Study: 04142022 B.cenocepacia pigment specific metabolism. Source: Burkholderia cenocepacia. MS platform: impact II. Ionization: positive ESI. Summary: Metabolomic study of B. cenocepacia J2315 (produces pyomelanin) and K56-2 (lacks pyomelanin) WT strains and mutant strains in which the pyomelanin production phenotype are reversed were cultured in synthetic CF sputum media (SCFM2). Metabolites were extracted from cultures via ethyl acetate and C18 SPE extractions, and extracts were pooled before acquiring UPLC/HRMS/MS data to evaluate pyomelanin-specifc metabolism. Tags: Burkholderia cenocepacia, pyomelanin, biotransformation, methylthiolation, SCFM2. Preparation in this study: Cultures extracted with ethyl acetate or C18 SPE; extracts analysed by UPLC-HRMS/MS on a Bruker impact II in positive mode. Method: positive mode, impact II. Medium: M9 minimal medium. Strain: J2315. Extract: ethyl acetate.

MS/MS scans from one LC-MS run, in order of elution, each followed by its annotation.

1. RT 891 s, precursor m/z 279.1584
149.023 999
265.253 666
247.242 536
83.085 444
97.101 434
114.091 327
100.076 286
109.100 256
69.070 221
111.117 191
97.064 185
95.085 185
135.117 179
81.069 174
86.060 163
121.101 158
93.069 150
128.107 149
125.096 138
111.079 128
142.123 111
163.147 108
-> C16H23O4+; most likely C16H22O4 as [M+H]+. No structure assigned. Class: Benzene and substituted derivatives. Estimated probability 0.99.
Ranked candidates for C16H22O4 [M+H]+: 0.15 Dibutyl phthalate, CCCCOC(=O)c1ccccc1C(=O)OCCCC; 0.09 Diisobutyl phthalate, CC(C)COC(=O)c1ccccc1C(=O)OCC(C)C; 0.76 something else
Assigned peaks: 69.070: C5H9+; 81.069: C6H9+ (C10H14O4 lost); 83.085: C6H11+ (C10H12O4 lost); 93.069: C7H9+ (C9H14O4 lost); 95.085: C7H11+ (C9H12O4 lost); 97.064: C6H9O+ (C10H14O3 lost); 97.101: C7H13+ (C9H10O4 lost); 109.100: C8H13+ (C8H10O4 lost); 111.079: C7H11O+ (C9H12O3 lost); 111.117: C8H15+ (C8H8O4 lost); 121.101: C9H13+ (C7H10O4 lost); 125.096: C8H13O+ (C8H10O3 lost); 135.117: C10H15+ (C6H8O4 lost); 149.023: C8H5O3+ (C8H18O lost); 163.147: C12H19+ (C4H4O4 lost)

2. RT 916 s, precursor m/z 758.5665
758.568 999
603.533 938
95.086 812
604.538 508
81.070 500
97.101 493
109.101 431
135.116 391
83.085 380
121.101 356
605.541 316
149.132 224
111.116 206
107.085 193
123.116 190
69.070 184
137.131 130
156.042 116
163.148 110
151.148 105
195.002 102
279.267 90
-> Ion formula probably C42H81NO8P+.
Assigned peaks: 69.070: C5H9+; 81.070: C6H9+; 83.085: C6H11+; 95.086: C7H11+; 97.101: C7H13+; 107.085: C8H11+; 109.101: C8H13+; 111.116: C8H15+; 121.101: C9H13+; 123.116: C9H15+; 135.116: C10H15+; 137.131: C10H17+; 149.132: C11H17+; 151.148: C11H19+; 156.042: C3H11NO4P+; 163.148: C12H19+; 279.267: C19H35O+; 603.533: C39H71O4+ (C3H10NO4P lost); 604.538: C39H72O4+•; 758.568: C42H81NO8P+ precursor

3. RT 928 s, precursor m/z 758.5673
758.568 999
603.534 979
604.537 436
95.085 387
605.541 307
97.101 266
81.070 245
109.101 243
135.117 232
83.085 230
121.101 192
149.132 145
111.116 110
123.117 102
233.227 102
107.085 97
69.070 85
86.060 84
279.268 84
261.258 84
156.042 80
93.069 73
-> Ion formula C42H81NO8P+; adduct and structure open. Class: Glycerophospholipids. Estimated probability 0.99.
Assigned peaks: 69.070: C5H9+; 81.070: C6H9+; 83.085: C6H11+; 86.060: C4H8NO+; 93.069: C7H9+; 95.085: C7H11+; 97.101: C7H13+; 107.085: C8H11+; 109.101: C8H13+; 111.116: C8H15+; 121.101: C9H13+; 123.117: C9H15+; 135.117: C10H15+; 149.132: C11H17+; 156.042: C3H11NO4P+; 233.227: C17H29+; 261.258: C19H33+; 279.268: C19H35O+; 603.534: C39H71O4+ (C3H10NO4P lost); 758.568: C42H81NO8P+ precursor

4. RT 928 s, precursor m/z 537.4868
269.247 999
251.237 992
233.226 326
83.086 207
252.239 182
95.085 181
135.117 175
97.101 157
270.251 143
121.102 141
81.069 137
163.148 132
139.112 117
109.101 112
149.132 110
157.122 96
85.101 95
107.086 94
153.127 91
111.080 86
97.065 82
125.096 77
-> Ion formula C34H65O4+; adduct and structure open. Estimated probability 1.00.
Assigned peaks: 81.069: C6H9+; 83.086: C6H11+; 85.101: C6H13+; 95.085: C7H11+; 97.065: C6H9O+; 97.101: C7H13+; 107.086: C8H11+; 109.101: C8H13+; 111.080: C7H11O+; 121.102: C9H13+; 125.096: C8H13O+; 135.117: C10H15+; 139.112: C9H15O+; 149.132: C11H17+; 153.127: C10H17O+; 157.122: C9H17O2+; 163.148: C12H19+; 233.226: C17H29+; 251.237: C17H31O+; 269.247: C17H33O2+

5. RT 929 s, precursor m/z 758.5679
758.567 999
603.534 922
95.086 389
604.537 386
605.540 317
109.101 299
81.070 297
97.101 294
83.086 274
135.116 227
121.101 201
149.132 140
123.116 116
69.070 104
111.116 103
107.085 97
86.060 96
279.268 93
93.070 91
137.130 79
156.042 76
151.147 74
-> Ion formula probably C42H81NO8P+.
Assigned peaks: 69.070: C5H9+; 81.070: C6H9+; 83.086: C6H11+; 86.060: C4H8NO+; 93.070: C7H9+; 95.086: C7H11+; 97.101: C7H13+; 107.085: C8H11+; 109.101: C8H13+; 111.116: C8H15+; 121.101: C9H13+; 123.116: C9H15+; 135.116: C10H15+; 149.132: C11H17+; 151.147: C11H19+; 156.042: C3H11NO4P+; 279.268: C19H35O+; 603.534: C39H71O4+ (C3H10NO4P lost); 758.567: C42H81NO8P+ precursor

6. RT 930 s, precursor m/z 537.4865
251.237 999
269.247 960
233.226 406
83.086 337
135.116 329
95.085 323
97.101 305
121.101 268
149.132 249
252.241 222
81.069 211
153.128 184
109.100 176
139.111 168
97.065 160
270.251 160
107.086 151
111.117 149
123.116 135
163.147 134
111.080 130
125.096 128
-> Ion formula C34H65O4+; adduct and structure open. Class: Fatty Acyls. Estimated probability 1.00.
Assigned peaks: 81.069: C6H9+; 83.086: C6H11+; 95.085: C7H11+; 97.065: C6H9O+; 97.101: C7H13+; 107.086: C8H11+; 109.100: C8H13+; 111.080: C7H11O+; 111.117: C8H15+; 121.101: C9H13+; 123.116: C9H15+; 125.096: C8H13O+; 135.116: C10H15+; 139.111: C9H15O+; 149.132: C11H17+; 153.128: C10H17O+; 163.147: C12H19+; 233.226: C17H29+; 251.237: C17H31O+; 269.247: C17H33O2+

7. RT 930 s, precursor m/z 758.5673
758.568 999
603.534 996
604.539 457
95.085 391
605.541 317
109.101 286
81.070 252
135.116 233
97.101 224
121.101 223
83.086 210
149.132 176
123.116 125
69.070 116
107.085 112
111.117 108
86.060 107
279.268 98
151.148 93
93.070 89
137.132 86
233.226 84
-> Ion formula probably C42H81NO8P+.
Assigned peaks: 69.070: C5H9+; 81.070: C6H9+; 83.086: C6H11+; 86.060: C4H8NO+; 93.070: C7H9+; 95.085: C7H11+; 97.101: C7H13+; 107.085: C8H11+; 109.101: C8H13+; 111.117: C8H15+; 121.101: C9H13+; 123.116: C9H15+; 135.116: C10H15+; 137.132: C10H17+; 149.132: C11H17+; 151.148: C11H19+; 233.226: C17H29+; 279.268: C19H35O+; 603.534: C39H71O4+ (C3H10NO4P lost); 758.568: C42H81NO8P+ precursor

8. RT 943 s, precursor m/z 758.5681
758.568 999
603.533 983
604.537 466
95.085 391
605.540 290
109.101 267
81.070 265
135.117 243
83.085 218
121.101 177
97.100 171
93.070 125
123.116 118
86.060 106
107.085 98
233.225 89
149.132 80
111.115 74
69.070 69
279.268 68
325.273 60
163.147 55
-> Ion formula probably C42H81NO8P+.
Assigned peaks: 69.070: C5H9+; 81.070: C6H9+; 83.085: C6H11+; 86.060: C4H8NO+; 93.070: C7H9+; 95.085: C7H11+; 97.100: C7H13+; 107.085: C8H11+; 109.101: C8H13+; 121.101: C9H13+; 123.116: C9H15+; 135.117: C10H15+; 149.132: C11H17+; 163.147: C12H19+; 233.225: C17H29+; 279.268: C19H35O+; 325.273: C20H37O3+; 603.533: C39H71O4+ (C3H10NO4P lost); 758.568: C42H81NO8P+ precursor
